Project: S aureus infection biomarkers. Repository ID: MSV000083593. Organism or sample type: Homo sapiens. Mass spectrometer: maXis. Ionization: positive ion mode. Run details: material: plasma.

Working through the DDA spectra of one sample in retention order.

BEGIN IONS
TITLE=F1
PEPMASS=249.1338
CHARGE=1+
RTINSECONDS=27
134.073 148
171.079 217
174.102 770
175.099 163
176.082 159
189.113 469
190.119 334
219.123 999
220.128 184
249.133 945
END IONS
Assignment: Formula only (level 4): ion C12H17N4O2+; adduct uncertain.
Fragment ions: 174.102 = C10H12N3+ (C2H5NO2 lost); 189.113 = C10H13N4+ (C2H4O2 lost); 190.119 = C10H14N4+•; 219.123 = C11H15N4O+ (CH2O lost); 249.133 = precursor

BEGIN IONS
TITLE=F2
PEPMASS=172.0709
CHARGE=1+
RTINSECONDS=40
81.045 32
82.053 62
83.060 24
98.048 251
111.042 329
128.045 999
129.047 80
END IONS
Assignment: Best structure, with high confidence: Metronidazole, Cc1ncc([N+](=O)[O-])n1CCO (C6H9N3O3, [M+H]+). Estimated probability 0.93.
Fragment ions: 111.042 = C4H5N3O+•; 128.045 = C4H6N3O2+ (C2H4O lost)
Candidates for C6H9N3O3 [M+H]+, with the chance of each: Metronidazole, Cc1ncc([N+](=O)[O-])n1CCO, p=0.93; none of these, p=0.07

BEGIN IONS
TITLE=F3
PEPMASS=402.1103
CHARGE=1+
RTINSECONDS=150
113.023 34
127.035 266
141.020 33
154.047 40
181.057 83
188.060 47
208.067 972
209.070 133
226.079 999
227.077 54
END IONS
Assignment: Likely formula C16H17F2N3O7 ([M+H]+, ion C16H18F2N3O7+). Estimated probability 0.95.
Fragment ions: 181.057 = C9H7F2N2+; 208.067 = C10H8F2N3+
Candidates for C16H17F2N3O7 [M+H]+, with the chance of each: O=C(O)C1OC(OC(Cn2cncn2)c2ccc(F)cc2F)C(O)C(O)C1O (in silico), p=0.22; none of these, p=0.78

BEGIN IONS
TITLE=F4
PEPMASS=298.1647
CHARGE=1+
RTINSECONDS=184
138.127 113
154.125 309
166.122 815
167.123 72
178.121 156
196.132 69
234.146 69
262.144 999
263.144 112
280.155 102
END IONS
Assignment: The ion is C15H24NO5+. Estimated probability 0.95.
Fragment ions: 138.127 = C9H16N+; 166.122 = C10H16NO+; 178.121 = C11H16NO+; 196.132 = C11H18NO2+; 234.146 = C14H20NO2+ (CH2O2 + H2O lost); 262.144 = C15H20NO3+ (2 H2O lost)

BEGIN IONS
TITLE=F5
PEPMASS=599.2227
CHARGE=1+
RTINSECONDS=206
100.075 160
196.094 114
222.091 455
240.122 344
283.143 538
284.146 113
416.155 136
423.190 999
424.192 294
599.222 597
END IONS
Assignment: Likely formula C30H34N2O11 ([M+H]+, ion C30H35N2O11+). Estimated probability 0.98.
Fragment ions: 100.075 = C5H10NO+; 222.091 = C15H12NO+; 240.122 = C12H18NO4+; 283.143 = C17H19N2O2+; 416.155 = C18H26NO10+; 423.190 = C24H27N2O5+; 599.222 = precursor
Candidates for C30H34N2O11 [M+H]+, with the chance of each: COc1cc(OC2OC(C(=O)O)C(O)C(O)C2O)ccc1OCCNCC(O)COc1cccc2[nH]c3ccccc3c12 (in silico), p=0.05; COc1ccc(OC2OC(C(=O)O)C(O)C(O)C2O)cc1OCCNCC(O)COc1cccc2[nH]c3ccccc3c12 (in silico), p=0.03; COc1ccc(O)cc1OCCNCC(COc1cccc2[nH]c3ccccc3c12)OC1OC(C(=O)O)C(O)C(O)C1O (in silico), p=0.03; none of these, p=0.89

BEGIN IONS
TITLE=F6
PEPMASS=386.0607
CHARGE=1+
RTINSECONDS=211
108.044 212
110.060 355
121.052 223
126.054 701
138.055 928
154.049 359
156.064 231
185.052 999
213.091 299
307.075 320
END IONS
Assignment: Likely formula C15H13F2N3O5S ([M+H]+, ion C15H14F2N3O5S+). Estimated probability 0.92.
Fragment ions: 108.044 = C6H6NO+; 126.054 = C6H8NO2+; 185.052 = C8H7F2N2O+
Candidates for C15H13F2N3O5S [M+H]+, with the chance of each: COc1c(CS(=O)(=O)c2nc3ccc(OC(F)F)cc3[nH]2)[nH]ccc1=O (in silico), p=0.18; none of these, p=0.82

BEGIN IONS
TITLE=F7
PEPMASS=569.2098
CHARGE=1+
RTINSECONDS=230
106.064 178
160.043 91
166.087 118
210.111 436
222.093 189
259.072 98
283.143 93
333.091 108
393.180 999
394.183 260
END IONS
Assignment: Likely formula C29H32N2O10 ([M+H]+, ion C29H33N2O10+). Estimated probability 0.93.
Fragment ions: 106.064 = C7H8N+; 210.111 = C11H16NO3+; 283.143 = C17H19N2O2+; 333.091 = C12H17N2O9+; 393.180 = C23H25N2O4+
Candidates for C29H32N2O10 [M+H]+, with the chance of each: O=C(O)C1OC(Oc2ccccc2OCCNCC(O)COc2cccc3[nH]c4ccccc4c23)C(O)C(O)C1O, p=0.31; O=C(O)C1OC(OC(CNCCOc2ccccc2O)COc2cccc3[nH]c4ccccc4c23)C(O)C(O)C1O (in silico), p=0.04; O=C(O)C1OC(n2c3ccccc3c3c(OCC(O)CNCCOc4ccccc4O)cccc32)C(O)C(O)C1O (in silico), p=0.03; none of these, p=0.62

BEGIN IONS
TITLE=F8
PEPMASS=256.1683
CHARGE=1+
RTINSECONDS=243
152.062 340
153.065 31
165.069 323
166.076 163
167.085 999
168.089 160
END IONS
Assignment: The ion is C17H22NO+. Estimated probability 1.00.
Fragment ions: 152.062 = C12H8+•; 166.076 = C13H10+•; 167.085 = C13H11+ (C4H11NO lost)

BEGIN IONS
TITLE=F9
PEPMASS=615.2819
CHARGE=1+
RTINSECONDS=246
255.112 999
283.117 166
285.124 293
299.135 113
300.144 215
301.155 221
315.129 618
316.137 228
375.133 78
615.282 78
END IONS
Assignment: Likely formula C34H38N4O7 ([M+H]+, ion C34H39N4O7+). Estimated probability 0.92.
Fragment ions: 255.112 = C15H15N2O2+; 300.144 = C14H22NO6+; 301.155 = C20H19N3+•; 315.129 = C12H19N4O6+; 316.137 = C14H22NO7+; 375.133 = C22H19N2O4+; 615.282 = precursor

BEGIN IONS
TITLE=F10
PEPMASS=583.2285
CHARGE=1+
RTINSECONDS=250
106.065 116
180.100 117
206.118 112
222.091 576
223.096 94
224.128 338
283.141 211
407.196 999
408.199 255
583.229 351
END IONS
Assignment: Likely formula C30H34N2O10 ([M+H]+, ion C30H35N2O10+). Estimated probability 0.97.
Fragment ions: 106.065 = C7H8N+; 180.100 = C10H14NO2+; 222.091 = C15H12NO+; 224.128 = C12H18NO3+; 283.141 = C17H19N2O2+; 407.196 = C24H27N2O4+; 583.229 = precursor
Candidates for C30H34N2O10 [M+H]+, with the chance of each: COc1ccccc1OCCNCC(COc1cccc2[nH]c3ccccc3c12)OC1OC(C(=O)O)C(O)C(O)C1O, p=0.30; COc1ccccc1OCCN(CC(O)COc1cccc2[nH]c3ccccc3c12)C1OC(C(=O)O)C(O)C(O)C1O, p=0.24; COc1ccccc1OCCNCC(O)COc1cccc2c1c1ccccc1n2C1OC(C(=O)O)C(O)C(O)C1O (in silico), p=0.04; COc1ccccc1OCCNCC(COC1OC(C(=O)O)C(O)C(O)C1O)Oc1cccc2[nH]c3ccccc3c12, p=0.03; none of these, p=0.39

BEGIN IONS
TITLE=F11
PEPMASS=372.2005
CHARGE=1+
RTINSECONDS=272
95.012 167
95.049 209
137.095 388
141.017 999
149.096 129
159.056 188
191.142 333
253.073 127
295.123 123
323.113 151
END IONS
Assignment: Likely formula C18H26O7 ([M+NH4]+, ion C18H30NO7+). Estimated probability 0.92.
Fragment ions: 95.012 = C5H3O2+; 95.049 = C6H7O+; 137.095 = C9H13O+; 141.017 = C6H5O4+; 149.096 = C10H13O+; 191.142 = C13H19O+
Candidates for C18H26O7 [M+NH4]+, with the chance of each: Propofol .beta.-Glucuronide, CC(C)c1cccc(C(C)C)c1OC1OC(C(=O)O)C(O)C(O)C1O, p=0.48; none of these, p=0.52

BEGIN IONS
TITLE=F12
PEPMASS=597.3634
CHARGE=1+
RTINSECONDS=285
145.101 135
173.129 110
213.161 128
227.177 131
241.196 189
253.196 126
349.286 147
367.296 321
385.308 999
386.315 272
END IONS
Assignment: The ion is C32H53O10+. Estimated probability 0.98.
Fragment ions: 145.101 = C11H13+; 227.177 = C17H23+; 367.296 = C26H39O+; 385.308 = C26H41O2+; 386.315 = C26H42O2+•
